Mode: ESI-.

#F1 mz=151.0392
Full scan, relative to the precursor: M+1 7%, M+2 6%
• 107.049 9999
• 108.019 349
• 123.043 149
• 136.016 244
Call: C8H7O3-; most likely C8H8O3 as [M-H]-. No structure assigned. Confidence 0.99. It comes off at 214 s. Collision energy 40.
Chance of each structure for C8H8O3 [M-H]-: 4-hydroxyphenylacetic acid, O=C(O)Cc1ccc(O)cc1 (19%); Mandelic acid, O=C(O)C(O)c1ccccc1 (3%); other (78%)

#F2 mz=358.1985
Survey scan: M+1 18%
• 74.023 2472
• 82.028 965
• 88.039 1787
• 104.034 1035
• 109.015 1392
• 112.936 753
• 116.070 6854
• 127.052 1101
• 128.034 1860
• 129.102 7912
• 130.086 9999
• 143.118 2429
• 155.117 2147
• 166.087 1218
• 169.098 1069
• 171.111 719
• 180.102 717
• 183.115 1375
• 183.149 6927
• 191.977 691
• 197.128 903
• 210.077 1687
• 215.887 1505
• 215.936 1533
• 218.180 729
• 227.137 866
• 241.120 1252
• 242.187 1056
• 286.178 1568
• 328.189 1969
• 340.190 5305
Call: No annotation. It comes off at 215 s. Collision energy 40.

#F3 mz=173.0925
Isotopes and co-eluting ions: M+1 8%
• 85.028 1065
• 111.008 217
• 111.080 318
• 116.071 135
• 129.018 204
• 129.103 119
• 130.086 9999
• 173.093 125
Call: Fragments: 130.086 C6H12NO2-, 85.028 C4H5O2-. Ion formula C7H13N2O3-; adduct and structure open. Likely class: Carboxylic acids and derivatives. Confidence 1.00. It comes off at 208 s. Collision energy 40.

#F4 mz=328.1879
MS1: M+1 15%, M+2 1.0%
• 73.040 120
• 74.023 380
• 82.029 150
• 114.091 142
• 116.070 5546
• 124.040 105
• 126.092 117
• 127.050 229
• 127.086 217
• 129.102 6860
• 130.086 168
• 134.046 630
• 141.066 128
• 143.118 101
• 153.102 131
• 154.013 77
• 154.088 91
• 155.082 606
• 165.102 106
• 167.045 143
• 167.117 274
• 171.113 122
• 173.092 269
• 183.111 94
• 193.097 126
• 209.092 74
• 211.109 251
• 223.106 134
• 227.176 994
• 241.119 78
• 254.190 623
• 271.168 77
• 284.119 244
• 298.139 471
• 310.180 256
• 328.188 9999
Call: Fragment formulas: 227.176 C12H23N2O2-, 155.082 C7H11N2O2-, 129.102 C6H13N2O-, 116.070 C5H10NO2-. Ion formula C15H26N3O5-; adduct and structure open. Confidence 0.94. It comes off at 214 s. Collision energy 40.

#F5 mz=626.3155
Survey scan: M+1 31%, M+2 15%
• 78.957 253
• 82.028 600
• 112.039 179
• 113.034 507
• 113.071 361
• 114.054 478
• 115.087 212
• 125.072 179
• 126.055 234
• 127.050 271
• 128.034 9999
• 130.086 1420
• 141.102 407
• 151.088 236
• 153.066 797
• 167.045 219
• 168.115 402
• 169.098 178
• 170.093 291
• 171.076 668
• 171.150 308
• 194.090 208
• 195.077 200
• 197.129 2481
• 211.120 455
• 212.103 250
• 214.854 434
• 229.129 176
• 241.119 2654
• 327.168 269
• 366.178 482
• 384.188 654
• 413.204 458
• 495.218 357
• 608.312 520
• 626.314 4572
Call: Fragment formulas: 197.129 C10H17N2O2-, 153.066 C7H9N2O2-, 130.086 C6H12NO2-, 128.034 C5H6NO3-. C27H44N7O10-; most likely C27H45N7O10 as [M-H]-. No structure assigned. Confidence 0.94. It comes off at 212 s. Collision energy 40.

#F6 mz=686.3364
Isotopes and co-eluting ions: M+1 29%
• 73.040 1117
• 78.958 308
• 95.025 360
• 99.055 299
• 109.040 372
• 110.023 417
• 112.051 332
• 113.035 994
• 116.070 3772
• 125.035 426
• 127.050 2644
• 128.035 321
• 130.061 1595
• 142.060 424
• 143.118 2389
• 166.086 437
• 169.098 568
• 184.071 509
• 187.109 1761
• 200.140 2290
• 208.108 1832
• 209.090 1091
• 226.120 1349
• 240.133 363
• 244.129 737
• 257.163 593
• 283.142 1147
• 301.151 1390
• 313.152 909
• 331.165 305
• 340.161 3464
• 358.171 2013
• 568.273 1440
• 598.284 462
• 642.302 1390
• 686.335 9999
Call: C29H48N7O12-; most likely C28H47N7O10 as [M+HCOO]-. No structure assigned. Likely class: Carboxylic acids and derivatives. Another ion of the same compound would help confirm this. Confidence 0.90. It comes off at 213 s. Collision energy 40.

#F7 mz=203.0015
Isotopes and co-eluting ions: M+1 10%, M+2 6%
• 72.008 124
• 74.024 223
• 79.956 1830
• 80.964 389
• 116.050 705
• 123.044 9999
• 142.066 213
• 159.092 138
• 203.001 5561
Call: C7H7O5S-; most likely C7H8O5S as [M-H]-. No structure assigned. Likely class: Organic sulfuric acids and derivatives. Confidence 1.00. It comes off at 205 s. Collision energy 40.

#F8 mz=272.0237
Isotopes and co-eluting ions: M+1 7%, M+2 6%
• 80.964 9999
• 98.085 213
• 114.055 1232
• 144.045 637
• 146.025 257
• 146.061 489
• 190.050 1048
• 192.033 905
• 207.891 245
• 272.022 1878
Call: Peaks explained: 190.050 C10H8NO3-, 144.045 C9H6NO-, 80.964 HO3S-. Formula only (level 4): C10H11NO6S, [M-H]-. It comes off at 210 s. Collision energy 40.

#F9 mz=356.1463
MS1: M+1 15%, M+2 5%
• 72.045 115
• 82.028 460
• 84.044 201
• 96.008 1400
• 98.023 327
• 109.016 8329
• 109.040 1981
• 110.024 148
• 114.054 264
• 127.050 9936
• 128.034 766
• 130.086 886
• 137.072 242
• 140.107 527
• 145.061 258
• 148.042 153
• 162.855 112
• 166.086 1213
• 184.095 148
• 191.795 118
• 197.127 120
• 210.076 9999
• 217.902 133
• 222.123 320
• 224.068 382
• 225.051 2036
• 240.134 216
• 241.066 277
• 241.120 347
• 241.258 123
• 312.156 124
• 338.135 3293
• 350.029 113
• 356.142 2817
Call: C15H22N3O7-; most likely C15H23N3O7 as [M-H]-. No structure assigned. Confidence 0.93. It comes off at 207 s. Collision energy 40.
Chance of each structure for C15H23N3O7 [M-H]-: CCC(C)C(NC(=O)C(CC(=O)O)NC(=O)C1CCC(=O)N1)C(=O)O (in silico) (14%); CC(C)CC(NC(=O)C(CC(=O)O)NC(=O)C1CCC(=O)N1)C(=O)O (in silico) (5%); other (81%)

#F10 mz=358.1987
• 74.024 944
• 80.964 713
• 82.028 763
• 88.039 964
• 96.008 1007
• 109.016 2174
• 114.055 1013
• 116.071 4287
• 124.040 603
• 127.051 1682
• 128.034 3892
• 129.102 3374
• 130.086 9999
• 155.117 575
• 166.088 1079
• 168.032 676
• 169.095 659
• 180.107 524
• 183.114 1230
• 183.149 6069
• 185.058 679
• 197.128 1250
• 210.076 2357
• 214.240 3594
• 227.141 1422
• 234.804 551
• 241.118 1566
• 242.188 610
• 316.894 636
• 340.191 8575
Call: C16H28N3O6-; most likely C16H29N3O6 as [M-H]-. No structure assigned. Confidence 0.96. It comes off at 211 s. Collision energy 40.

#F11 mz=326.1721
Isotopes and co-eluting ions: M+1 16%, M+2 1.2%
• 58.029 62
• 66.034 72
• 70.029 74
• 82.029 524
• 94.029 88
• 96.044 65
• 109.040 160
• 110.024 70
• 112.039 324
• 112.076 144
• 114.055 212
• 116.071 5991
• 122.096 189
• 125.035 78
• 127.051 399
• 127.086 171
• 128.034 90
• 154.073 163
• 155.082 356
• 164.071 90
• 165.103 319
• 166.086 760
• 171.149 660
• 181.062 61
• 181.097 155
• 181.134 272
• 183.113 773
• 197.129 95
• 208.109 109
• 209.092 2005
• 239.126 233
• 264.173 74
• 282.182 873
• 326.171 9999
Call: Ion formula C15H24N3O5-; adduct and structure open. Confidence 1.00. It comes off at 211 s. Collision energy 40.

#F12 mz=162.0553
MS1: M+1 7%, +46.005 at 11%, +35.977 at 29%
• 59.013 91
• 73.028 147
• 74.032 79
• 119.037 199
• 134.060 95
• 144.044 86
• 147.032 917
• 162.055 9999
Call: C9H8NO2-; most likely C9H9NO2 as [M-H]-. No structure assigned. Confidence 0.85. It comes off at 206 s. Collision energy 40.

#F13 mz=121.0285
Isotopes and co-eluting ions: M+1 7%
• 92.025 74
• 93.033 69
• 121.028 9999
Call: C7H5O2-; most likely C7H6O2 as [M-H]-. No structure assigned. Likely class: Organooxygen compounds. Confidence 1.00. It comes off at 206 s. Collision energy 40.
Chance of each structure for C7H6O2 [M-H]-: 4-hydroxybenzaldehyde, O=Cc1ccc(O)cc1 (30%); 3-Hydroxybenzaldehyde, O=Cc1cccc(O)c1 (21%); 3-(hydroxymethylidene)cyclopenta-1,4-diene-1-carbaldehyde, O=CC1=CC(=CO)C=C1 (18%); other (31%)

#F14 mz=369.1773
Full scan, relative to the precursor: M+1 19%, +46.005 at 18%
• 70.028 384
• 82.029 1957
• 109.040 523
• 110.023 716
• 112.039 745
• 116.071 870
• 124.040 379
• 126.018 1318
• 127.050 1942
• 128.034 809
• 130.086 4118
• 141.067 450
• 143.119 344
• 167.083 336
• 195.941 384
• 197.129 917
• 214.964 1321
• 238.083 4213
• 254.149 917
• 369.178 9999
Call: C16H25N4O6-; most likely C16H26N4O6 as [M-H]-. No structure assigned. Confidence 0.97. It comes off at 209 s. Collision energy 40.

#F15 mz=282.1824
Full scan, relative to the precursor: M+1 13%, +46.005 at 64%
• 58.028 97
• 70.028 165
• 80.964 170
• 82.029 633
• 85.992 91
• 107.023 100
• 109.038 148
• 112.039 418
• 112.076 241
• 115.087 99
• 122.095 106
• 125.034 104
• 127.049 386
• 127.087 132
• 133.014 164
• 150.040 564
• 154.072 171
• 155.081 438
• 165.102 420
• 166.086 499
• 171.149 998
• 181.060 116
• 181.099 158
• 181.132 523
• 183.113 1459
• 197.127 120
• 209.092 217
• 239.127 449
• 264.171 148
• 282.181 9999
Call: Best ion formula, uncertain: C14H24N3O3-. Confidence 0.57. It comes off at 209 s. Collision energy 40.

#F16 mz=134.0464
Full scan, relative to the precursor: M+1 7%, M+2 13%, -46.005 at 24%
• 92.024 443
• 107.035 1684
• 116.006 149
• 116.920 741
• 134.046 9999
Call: Ion formula C4H8NO4-; adduct and structure open. May be an in-source fragment. Confidence 0.97. It comes off at 210 s. Collision energy 40.

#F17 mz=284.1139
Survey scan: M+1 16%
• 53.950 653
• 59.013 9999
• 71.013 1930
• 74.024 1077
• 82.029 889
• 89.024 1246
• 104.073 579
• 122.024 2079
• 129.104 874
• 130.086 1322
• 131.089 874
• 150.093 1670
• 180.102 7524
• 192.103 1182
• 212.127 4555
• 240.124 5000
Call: Not annotated. It comes off at 205 s. Collision energy 40.

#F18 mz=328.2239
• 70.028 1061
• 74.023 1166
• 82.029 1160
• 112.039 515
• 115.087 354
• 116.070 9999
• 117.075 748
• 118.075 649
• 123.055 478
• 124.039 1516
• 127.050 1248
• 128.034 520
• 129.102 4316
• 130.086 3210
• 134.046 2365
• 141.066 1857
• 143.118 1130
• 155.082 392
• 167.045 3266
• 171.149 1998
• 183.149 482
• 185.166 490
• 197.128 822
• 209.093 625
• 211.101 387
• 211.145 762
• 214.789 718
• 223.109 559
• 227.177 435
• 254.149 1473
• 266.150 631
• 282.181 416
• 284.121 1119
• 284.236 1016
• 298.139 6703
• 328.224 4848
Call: C16H30N3O4-; most likely C16H31N3O4 as [M-H]-. No structure assigned. Confidence 0.93. It comes off at 209 s. Collision energy 40.
